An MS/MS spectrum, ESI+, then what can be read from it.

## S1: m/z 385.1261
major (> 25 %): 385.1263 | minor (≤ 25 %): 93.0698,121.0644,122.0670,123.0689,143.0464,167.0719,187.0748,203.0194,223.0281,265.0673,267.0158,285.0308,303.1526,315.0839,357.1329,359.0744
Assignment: Likely formula C19H22O7 ([M+Na]+, ion C19H22NaO7+). Confidence 0.94. Retention time: 5.5 min.
Fragment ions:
- m/z 93.0698 C7H9+
- m/z 121.0644 C8H9O+
- m/z 143.0464 C8H8NaO+
- m/z 187.0748 C12H11O2+
- m/z 265.0673 C11H14NaO6+
- m/z 385.1263 precursor
Candidates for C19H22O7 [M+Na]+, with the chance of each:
- COC(=O)C1=COC(C)C(C=O)C1CC(=O)OCCc1ccc(O)cc1: 0.19
- Ligstroside-aglycone, CC=C1C(O)OC=C(C(=O)OC)C1CC(=O)OCCc1ccc(O)cc1: 0.12
- CC=C(C=O)C(CC(=O)OCCc1ccc(O)cc1)C(=CO)C(=O)OC (in silico): 0.03
- none of these: 0.66

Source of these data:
Source given for the study: food metagenome
Acquired on: maXis
This injection: extract: ethanol; method: C18 RP-UHPLC, positive mode, maXis Impact
Study: GFOP - Food - Plate8 normalLQ
